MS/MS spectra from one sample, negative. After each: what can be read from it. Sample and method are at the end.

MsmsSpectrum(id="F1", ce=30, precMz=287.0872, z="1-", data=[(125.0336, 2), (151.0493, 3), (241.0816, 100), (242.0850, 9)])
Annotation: The ion is C11H15N2O7-. Likely class: Pyrimidine nucleosides. Retention 8.1 min.
Peak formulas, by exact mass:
- 241.0816 = C10H13N2O5- loss of CH2O2

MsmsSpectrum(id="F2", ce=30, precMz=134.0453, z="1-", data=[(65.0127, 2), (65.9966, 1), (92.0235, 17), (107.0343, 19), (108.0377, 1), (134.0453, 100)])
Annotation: The ion is C4H8NO4-. Possibly formed in the source. Retention 8.2 min.
Peak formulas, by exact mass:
- 107.0343 = C3H7O4- loss of HCN
- 134.0453 = precursor

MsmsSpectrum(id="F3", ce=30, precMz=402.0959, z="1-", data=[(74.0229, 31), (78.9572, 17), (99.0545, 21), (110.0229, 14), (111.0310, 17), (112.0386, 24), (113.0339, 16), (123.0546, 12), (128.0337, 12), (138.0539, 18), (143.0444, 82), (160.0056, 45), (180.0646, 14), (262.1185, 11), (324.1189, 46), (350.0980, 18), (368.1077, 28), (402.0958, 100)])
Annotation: Likely formula C15H21N3O8S ([M-H]-, ion C15H20N3O8S-). Likely class: Carboxylic acids and derivatives. Retention 8.2 min.
Peak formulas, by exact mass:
- 111.0310 = C5H5NO2-•
- 113.0339 = C4H5N2O2-
- 123.0546 = C6H7N2O-
- 128.0337 = C5H6NO3-
- 143.0444 = C5H7N2O3-
- 160.0056 = C5H6NO3S-
- 180.0646 = C9H10NO3-
- 262.1185 = C13H16N3O3- loss of C2H4O5S
- 324.1189 = C14H18N3O6- loss of CH2O2S
- 350.0980 = C15H16N3O7- loss of H4OS
- 368.1077 = C15H18N3O8- loss of H2S
- 402.0958 = precursor

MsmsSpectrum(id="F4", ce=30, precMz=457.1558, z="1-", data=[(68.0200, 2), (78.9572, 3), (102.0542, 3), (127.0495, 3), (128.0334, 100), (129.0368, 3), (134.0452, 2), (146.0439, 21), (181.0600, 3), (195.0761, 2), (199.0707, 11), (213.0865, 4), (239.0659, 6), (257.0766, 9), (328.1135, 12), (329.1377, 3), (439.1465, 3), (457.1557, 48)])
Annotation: Likely formula C18H26N4O10 ([M-H]-, ion C18H25N4O10-). Likely class: Polypeptides. Retention 8.1 min.
Structure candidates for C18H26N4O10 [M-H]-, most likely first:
- CC(NC(=O)C1CCC(=O)N1)C(=O)NC(CCC(=O)O)C(=O)NC(CCC(=O)O)C(=O)O (in silico) (0.20)
- other (0.80)
Peak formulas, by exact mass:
- 199.0707 = C8H11N2O4-
- 213.0865 = C9H13N2O4-
- 239.0659 = C10H11N2O5-
- 257.0766 = C10H13N2O6-
- 328.1135 = C13H18N3O7- loss of C5H7NO3
- 457.1557 = precursor

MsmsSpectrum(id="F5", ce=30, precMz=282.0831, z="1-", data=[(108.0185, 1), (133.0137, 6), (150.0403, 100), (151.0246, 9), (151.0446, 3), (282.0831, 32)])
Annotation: The ion is C10H12N5O5-. Likely class: Purine nucleosides. Retention 8.1 min.
Peak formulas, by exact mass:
- 133.0137 = C4H5O5- loss of C6H7N5
- 151.0246 = C5H3N4O2- loss of C5H9NO3
- 282.0831 = precursor

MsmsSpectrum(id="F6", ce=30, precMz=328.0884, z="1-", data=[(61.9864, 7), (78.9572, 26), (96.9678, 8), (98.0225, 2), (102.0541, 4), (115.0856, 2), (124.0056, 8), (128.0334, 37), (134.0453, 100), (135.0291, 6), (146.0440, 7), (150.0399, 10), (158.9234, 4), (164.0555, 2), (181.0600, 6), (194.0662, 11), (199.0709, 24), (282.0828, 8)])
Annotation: The ion is C11H14N5O7-. Likely class: Purine nucleosides. Another ion of the same compound would help confirm this. Retention 8.1 min.
Peak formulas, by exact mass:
- 134.0453 = C4H8NO4- loss of C7H6N4O3
- 135.0291 = C4H7O5- loss of C7H7N5O2
- 150.0399 = C4H8NO5- loss of C7H6N4O2
- 181.0600 = C8H9N2O3- loss of C3H5N3O4
- 199.0709 = C8H11N2O4- loss of C3H3N3O3
- 282.0828 = C10H12N5O5- loss of CH2O2

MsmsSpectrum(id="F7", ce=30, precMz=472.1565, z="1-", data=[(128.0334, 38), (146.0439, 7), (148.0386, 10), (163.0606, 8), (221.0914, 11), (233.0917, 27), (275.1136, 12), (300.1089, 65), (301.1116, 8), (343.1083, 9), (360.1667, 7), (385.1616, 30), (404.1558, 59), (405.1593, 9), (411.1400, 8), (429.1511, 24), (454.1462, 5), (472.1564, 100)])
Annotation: Likely formula C20H23N7O7 ([M-H]-, ion C20H22N7O7-). Likely class: Carboxylic acids and derivatives. Retention 8.2 min.
Structure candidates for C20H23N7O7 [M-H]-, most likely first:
- N=c1nc(O)c2c([nH]1)N=CC(CNc1ccc(C(=O)NC(CCC(=O)O)C(=O)O)cc1)N2CO (0.14)
- CN1C(=O)c2nc(N)nc(=O)n2CC1CNc1ccc(C(=O)NC(CCC(=O)O)C(=O)O)cc1 (0.07)
- Nc1nc(O)c2c(n1)NC(CNc1ccc(C(=O)NC(CCC(=O)O)C(=O)O)cc1)CN2C=O (0.04)
- other (0.75)
Peak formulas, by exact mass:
- 148.0386 = C8H6NO2-
- 221.0914 = C11H13N2O3-
- 233.0917 = C12H13N2O3-
- 275.1136 = C13H15N4O3- loss of C7H7N3O4
- 300.1089 = C14H14N5O3- loss of C6H8N2O4
- 385.1616 = C18H21N6O4- loss of C2HNO3
- 404.1558 = C18H22N5O6- loss of C2N2O
- 411.1400 = C19H19N6O5- loss of CH3NO2
- 429.1511 = C19H21N6O6- loss of HNCO
- 454.1462 = C20H20N7O6- loss of H2O
- 472.1564 = precursor

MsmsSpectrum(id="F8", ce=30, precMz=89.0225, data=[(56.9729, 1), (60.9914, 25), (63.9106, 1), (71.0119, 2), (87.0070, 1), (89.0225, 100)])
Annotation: No annotation. Retention 3.7 min.

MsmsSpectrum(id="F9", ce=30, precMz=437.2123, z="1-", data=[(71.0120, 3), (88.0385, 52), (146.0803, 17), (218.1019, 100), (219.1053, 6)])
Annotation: The ion is C18H33N2O10-. Likely class: Organooxygen compounds. Retention 8.2 min.
Peak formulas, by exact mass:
- 146.0803 = C6H12NO3-
- 218.1019 = C9H16NO5-

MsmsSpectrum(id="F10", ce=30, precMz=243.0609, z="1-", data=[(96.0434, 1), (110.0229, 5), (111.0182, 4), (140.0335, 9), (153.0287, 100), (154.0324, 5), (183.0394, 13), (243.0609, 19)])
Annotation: The ion is C9H11N2O6-. Likely class: Nucleoside and nucleotide analogues. Retention 2.0 min.
Peak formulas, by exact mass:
- 140.0335 = C6H6NO3- loss of C3H5NO3
- 153.0287 = C6H5N2O3- loss of C3H6O3
- 183.0394 = C7H7N2O4- loss of C2H4O2
- 243.0609 = precursor

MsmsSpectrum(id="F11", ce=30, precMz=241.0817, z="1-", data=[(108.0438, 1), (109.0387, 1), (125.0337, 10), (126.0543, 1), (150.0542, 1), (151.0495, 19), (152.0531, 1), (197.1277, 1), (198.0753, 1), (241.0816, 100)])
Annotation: The ion is C10H13N2O5-. Likely class: Pyrimidine nucleosides. Another ion of the same compound would help confirm this. Retention 8.1 min.
Peak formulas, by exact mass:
- 151.0495 = C7H7N2O2- loss of C3H6O3
- 198.0753 = C9H12NO4- loss of HNCO
- 241.0816 = precursor

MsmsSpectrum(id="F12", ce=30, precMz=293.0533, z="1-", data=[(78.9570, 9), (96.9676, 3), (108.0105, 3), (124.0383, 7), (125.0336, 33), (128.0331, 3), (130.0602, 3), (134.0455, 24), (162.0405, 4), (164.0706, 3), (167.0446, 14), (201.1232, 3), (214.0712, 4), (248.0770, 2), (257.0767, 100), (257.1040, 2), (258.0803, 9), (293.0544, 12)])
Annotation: The ion is C10H14ClN2O6-. Likely class: Pyrimidine nucleosides. Retention 8.1 min.
Peak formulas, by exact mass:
- 134.0455 = C4H8NO4- loss of C6H6ClNO2
- 167.0446 = C7H7N2O3- loss of C3H7ClO3
- 257.0767 = C10H13N2O6- loss of HCl
- 293.0544 = precursor

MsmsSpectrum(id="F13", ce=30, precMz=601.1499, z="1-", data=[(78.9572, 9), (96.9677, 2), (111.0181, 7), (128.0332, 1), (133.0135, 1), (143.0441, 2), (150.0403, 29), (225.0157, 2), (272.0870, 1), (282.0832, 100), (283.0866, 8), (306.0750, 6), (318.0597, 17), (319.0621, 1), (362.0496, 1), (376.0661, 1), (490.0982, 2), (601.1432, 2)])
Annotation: The ion is C20H26ClN10O10-. Another ion of the same compound would help confirm this. Retention 8.1 min.

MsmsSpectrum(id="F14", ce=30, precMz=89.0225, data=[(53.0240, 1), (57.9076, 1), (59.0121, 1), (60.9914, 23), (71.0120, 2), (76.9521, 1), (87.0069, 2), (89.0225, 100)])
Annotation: Not annotated. Retention 3.1 min.

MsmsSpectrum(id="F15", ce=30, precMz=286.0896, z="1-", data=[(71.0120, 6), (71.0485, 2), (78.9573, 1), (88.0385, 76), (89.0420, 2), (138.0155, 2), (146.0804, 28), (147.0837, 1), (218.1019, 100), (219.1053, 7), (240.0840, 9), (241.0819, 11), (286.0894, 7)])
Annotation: The ion is C10H17NNaO7-. Likely class: Organooxygen compounds. Another ion of the same compound would help confirm this. Retention 8.2 min.
Peak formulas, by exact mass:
- 146.0804 = C6H12NO3- loss of C4H5NaO4
- 218.1019 = C9H16NO5- loss of CHNaO2
- 240.0840 = C9H15NNaO5- loss of CH2O2
- 286.0894 = precursor

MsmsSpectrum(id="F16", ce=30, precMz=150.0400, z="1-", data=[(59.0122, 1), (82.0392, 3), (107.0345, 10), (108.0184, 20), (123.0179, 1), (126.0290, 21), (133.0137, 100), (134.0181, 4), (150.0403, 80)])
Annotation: The ion is C4H8NO5-. Possibly formed in the source. Retention 8.1 min.
Peak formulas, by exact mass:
- 107.0345 = C3H7O4- loss of HNCO
- 133.0137 = C4H5O5- loss of NH3
- 150.0403 = precursor

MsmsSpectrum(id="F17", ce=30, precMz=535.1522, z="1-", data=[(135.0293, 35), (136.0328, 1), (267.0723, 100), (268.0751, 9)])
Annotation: The ion is C20H23N8O10-. Likely class: Purine nucleosides. Retention 8.1 min.
Peak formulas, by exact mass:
- 135.0293 = C4H7O5-

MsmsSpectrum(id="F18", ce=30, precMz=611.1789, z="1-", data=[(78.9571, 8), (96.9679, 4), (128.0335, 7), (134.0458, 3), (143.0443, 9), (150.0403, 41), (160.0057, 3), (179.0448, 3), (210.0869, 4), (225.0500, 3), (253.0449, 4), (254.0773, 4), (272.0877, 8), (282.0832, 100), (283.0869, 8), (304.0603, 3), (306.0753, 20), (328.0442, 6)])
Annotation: The ion is C21H27N10O12-. Another ion of the same compound would help confirm this. Retention 8.1 min.
Peak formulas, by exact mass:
- 253.0449 = C10H9N2O6-

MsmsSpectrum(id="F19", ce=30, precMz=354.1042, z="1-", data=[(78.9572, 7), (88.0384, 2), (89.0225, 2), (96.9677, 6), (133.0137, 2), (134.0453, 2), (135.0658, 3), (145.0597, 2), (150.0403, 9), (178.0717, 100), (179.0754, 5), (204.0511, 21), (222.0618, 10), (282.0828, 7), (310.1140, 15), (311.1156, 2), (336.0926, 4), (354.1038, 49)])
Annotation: Likely formula C13H17N5O7 ([M-H]-, ion C13H16N5O7-). Likely class: Purine nucleosides. Retention 8.2 min.
Structure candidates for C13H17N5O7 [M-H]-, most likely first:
- CC(Nc1nc(O)c2ncn(C3OC(CO)C(O)C3O)c2n1)C(=O)O (0.17)
- CC(C(=O)O)C12N=CN(C3OC(CO)C(O)C3O)C1=NC(=N)NC2=O (0.03)
- other (0.80)
Peak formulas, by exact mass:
- 178.0717 = C7H8N5O- loss of C6H8O6
- 204.0511 = C8H6N5O2- loss of C5H10O5
- 222.0618 = C8H8N5O3- loss of C5H8O4
- 282.0828 = C10H12N5O5- loss of C3H4O2
- 310.1140 = C12H16N5O5- loss of CO2
- 336.0926 = C13H14N5O6- loss of H2O
- 354.1038 = precursor

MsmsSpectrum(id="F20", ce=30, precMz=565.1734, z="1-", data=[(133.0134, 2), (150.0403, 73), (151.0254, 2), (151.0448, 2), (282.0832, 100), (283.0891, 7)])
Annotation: The ion is C20H25N10O10-. Retention 8.1 min.

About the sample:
Sample origin: Homo sapiens
Run details: method: negative mode, HSS T3 reversed phase; material: colorectal cancer cells; genotype: SIRT3 knockdown (shSIRT3); time: 72 h pyruvate deprivation; treatment: nicotinamide 10 mM for 6 h, then pyruvate deprivation; strain: RKO
Data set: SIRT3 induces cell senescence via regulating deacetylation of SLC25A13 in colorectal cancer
